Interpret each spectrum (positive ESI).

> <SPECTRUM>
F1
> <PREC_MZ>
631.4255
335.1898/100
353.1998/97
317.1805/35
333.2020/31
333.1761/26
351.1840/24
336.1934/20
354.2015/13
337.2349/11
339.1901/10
No annotation. RT = 393 s

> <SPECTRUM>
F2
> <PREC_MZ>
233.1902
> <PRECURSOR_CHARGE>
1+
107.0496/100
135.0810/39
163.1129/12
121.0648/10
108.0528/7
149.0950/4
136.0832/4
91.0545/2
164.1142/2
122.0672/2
Composition C16H25O+; not identified further. (p = 1.00). RT = 402 s.
Peak assignments: 107.0496 C7H7O+ (C9H18 lost); 121.0648 C8H9O+ (C8H16 lost); 135.0810 C9H11O+ (C7H14 lost); 163.1129 C11H15O+ (C5H10 lost)

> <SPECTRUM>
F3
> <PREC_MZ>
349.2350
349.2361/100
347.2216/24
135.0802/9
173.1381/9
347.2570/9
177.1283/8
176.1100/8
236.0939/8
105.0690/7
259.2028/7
No annotation. RT = 404 s

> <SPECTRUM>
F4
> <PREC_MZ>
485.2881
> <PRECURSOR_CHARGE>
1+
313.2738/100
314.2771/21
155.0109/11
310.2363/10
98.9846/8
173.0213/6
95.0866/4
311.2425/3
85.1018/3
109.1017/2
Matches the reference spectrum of LPG 16:0: C22H45O9P, ion [M+H]+. The spectrum gives chain length, not branching or attachment site. Compound class: lysophosphatidylglycerol. RT = 405 s.
Peak assignments: 109.1017 C8H13+; 155.0109 C3H8O5P+; 173.0213 C3H10O6P+; 313.2738 C19H37O3+ (C3H9O6P lost)

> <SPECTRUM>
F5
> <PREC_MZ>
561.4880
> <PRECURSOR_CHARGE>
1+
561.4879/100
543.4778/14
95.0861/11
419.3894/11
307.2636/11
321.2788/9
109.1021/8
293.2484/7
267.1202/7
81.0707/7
Composition C36H65O4+; not identified further. Likely class: Fatty Acyls. (p = 0.99). RT = 410 s.
Peak assignments: 81.0707 C6H9+; 95.0861 C7H11+; 109.1021 C8H13+; 293.2484 C19H33O2+; 307.2636 C20H35O2+; 321.2788 C21H37O2+; 419.3894 C28H51O2+ (C8H14O2 lost); 543.4778 C36H63O3+ (H2O lost); 561.4879 C36H65O4+ precursor

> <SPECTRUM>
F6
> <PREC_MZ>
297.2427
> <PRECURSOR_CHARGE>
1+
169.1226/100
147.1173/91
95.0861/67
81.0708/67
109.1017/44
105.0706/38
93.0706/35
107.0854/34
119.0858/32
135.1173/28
Composition C18H33O3+; not identified further. Possibly formed in the source. (p = 1.00). RT = 417 s.
Peak assignments: 81.0708 C6H9+; 93.0706 C7H9+; 95.0861 C7H11+; 105.0706 C8H9+ (C10H24O3 lost); 107.0854 C8H11+ (C10H22O3 lost); 109.1017 C8H13+ (C10H20O3 lost); 119.0858 C9H11+ (C9H22O3 lost); 135.1173 C10H15+ (C8H18O3 lost); 147.1173 C11H15+ (C7H18O3 lost); 169.1226 C10H17O2+ (C8H16O lost)

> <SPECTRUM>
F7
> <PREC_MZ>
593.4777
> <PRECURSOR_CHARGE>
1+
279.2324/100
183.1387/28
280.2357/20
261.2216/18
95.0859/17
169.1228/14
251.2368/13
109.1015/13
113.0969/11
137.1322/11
Composition C36H65O6+; not identified further. (p = 0.99). RT = 419 s.
Peak assignments: 95.0859 C7H11+; 109.1015 C8H13+; 113.0969 C7H13O+; 137.1322 C10H17+; 169.1228 C10H17O2+; 183.1387 C11H19O2+; 251.2368 C17H31O+; 261.2216 C18H29O+; 279.2324 C18H31O2+

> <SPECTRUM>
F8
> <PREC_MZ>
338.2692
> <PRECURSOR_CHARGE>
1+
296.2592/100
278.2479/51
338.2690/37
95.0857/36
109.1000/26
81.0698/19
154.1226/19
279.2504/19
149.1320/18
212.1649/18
Composition C20H36NO3+; not identified further. (p = 0.98). RT = 419 s.
Peak assignments: 81.0698 C6H9+; 95.0857 C7H11+; 149.1320 C11H17+ (C9H19NO3 lost); 154.1226 C9H16NO+ (C11H20O2 lost); 212.1649 C12H22NO2+ (C8H14O lost); 278.2479 C18H32NO+ (C2H4O2 lost); 296.2592 C18H34NO2+ (C2H2O lost); 338.2690 C20H36NO3+ precursor

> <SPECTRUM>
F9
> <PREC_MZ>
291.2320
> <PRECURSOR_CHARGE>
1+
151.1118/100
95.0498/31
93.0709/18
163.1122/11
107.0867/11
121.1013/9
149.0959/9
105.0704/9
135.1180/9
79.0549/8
Composition C19H31O2+; not identified further. (p = 1.00). RT = 424 s.
Peak assignments: 79.0549 C6H7+; 93.0709 C7H9+ (C12H22O2 lost); 95.0498 C6H7O+ (C13H24O lost); 105.0704 C8H9+ (C11H22O2 lost); 107.0867 C8H11+ (C11H20O2 lost); 121.1013 C9H13+ (C10H18O2 lost); 135.1180 C10H15+ (C9H16O2 lost); 149.0959 C10H13O+ (C9H18O lost); 151.1118 C10H15O+ (C9H16O lost); 163.1122 C11H15O+ (C8H16O lost)

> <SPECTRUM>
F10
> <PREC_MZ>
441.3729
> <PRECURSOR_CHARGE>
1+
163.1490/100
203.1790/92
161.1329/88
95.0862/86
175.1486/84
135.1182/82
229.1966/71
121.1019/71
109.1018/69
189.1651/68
Composition C30H49O2+; not identified further. Likely class: Prenol lipids. (p = 1.00). RT = 436 s.
Peak assignments: 95.0862 C7H11+; 109.1018 C8H13+; 121.1019 C9H13+; 161.1329 C12H17+; 163.1490 C12H19+; 175.1486 C13H19+; 189.1651 C14H21+; 203.1790 C15H23+; 229.1966 C17H25+

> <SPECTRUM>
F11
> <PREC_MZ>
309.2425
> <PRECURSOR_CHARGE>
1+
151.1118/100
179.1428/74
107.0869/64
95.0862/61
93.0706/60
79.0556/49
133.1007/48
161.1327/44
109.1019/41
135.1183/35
Composition C19H33O3+; not identified further. (p = 1.00). RT = 456 s.
Peak assignments: 93.0706 C7H9+; 95.0862 C7H11+; 109.1019 C8H13+; 133.1007 C10H13+ (C9H20O3 lost); 151.1118 C10H15O+ (C9H18O2 lost); 161.1327 C12H17+ (C7H16O3 lost); 179.1428 C12H19O+ (C7H14O2 lost)

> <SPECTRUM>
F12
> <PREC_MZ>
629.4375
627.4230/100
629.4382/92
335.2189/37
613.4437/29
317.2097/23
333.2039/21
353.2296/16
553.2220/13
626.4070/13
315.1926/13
Unassigned. RT = 457 s

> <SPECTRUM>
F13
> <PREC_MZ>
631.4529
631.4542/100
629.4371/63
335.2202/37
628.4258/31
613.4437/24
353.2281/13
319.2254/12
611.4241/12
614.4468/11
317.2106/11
No confident match or formula. RT = 457 s

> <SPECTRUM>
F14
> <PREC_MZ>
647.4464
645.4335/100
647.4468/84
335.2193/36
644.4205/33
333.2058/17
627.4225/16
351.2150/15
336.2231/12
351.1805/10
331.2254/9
Unassigned. RT = 460 s

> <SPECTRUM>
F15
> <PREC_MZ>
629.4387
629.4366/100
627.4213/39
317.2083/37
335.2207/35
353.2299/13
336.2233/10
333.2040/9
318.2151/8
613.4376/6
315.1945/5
No annotation. RT = 471 s

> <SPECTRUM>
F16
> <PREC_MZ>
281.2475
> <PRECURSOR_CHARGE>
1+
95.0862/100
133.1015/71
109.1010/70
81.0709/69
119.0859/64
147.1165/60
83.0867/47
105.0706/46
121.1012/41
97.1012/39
Composition C18H33O2+; not identified further. Likely class: Fatty Acyls. (p = 1.00). RT = 477 s.
Peak assignments: 81.0709 C6H9+; 83.0867 C6H11+ (C12H22O2 lost); 95.0862 C7H11+ (C11H22O2 lost); 97.1012 C7H13+ (C11H20O2 lost); 105.0706 C8H9+ (C10H24O2 lost); 109.1010 C8H13+ (C10H20O2 lost); 119.0859 C9H11+ (C9H22O2 lost); 121.1012 C9H13+ (C9H20O2 lost); 133.1015 C10H13+ (C8H20O2 lost); 147.1165 C11H15+ (C7H18O2 lost)

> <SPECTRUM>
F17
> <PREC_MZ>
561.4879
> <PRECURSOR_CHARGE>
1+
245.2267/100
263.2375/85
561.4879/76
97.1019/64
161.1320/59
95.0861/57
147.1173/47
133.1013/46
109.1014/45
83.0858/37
Composition C36H65O4+; not identified further. Likely class: Fatty Acyls. (p = 1.00). RT = 478 s.
Peak assignments: 83.0858 C6H11+; 95.0861 C7H11+; 97.1019 C7H13+; 109.1014 C8H13+; 133.1013 C10H13+; 147.1173 C11H15+; 161.1320 C12H17+; 245.2267 C18H29+; 263.2375 C18H31O+; 561.4879 C36H65O4+ precursor

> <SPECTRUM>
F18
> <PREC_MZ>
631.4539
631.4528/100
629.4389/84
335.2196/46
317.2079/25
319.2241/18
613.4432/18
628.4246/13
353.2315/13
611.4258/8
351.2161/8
Unknown. RT = 481 s

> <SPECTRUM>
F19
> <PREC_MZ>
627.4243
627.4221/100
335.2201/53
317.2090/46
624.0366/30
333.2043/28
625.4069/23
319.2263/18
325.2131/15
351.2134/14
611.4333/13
Unknown. RT = 481 s

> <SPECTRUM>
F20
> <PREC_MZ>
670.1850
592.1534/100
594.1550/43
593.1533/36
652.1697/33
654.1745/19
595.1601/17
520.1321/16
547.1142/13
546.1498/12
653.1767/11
No confident match or formula. RT = 489 s

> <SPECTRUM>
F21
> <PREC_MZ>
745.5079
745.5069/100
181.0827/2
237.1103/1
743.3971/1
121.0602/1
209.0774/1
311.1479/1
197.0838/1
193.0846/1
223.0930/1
Not annotated. RT = 500 s

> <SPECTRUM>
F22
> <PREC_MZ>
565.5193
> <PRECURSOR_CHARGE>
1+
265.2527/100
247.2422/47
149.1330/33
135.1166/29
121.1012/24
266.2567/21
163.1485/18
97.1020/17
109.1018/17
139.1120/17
Composition C36H69O4+; not identified further. Likely class: Fatty Acyls. (p = 1.00). RT = 505 s.
Peak assignments: 97.1020 C7H13+; 109.1018 C8H13+; 121.1012 C9H13+; 135.1166 C10H15+; 139.1120 C9H15O+; 149.1330 C11H17+; 163.1485 C12H19+; 247.2422 C18H31+; 265.2527 C18H33O+

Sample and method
Species named by the depositors: Rhinoceros
MS platform: maXis
Study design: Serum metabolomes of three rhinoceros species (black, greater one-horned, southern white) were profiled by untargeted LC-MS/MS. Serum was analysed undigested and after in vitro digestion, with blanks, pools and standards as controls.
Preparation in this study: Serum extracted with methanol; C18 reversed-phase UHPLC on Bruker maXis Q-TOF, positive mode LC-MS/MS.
Study: SD Zoo - Rhino serum - 2020
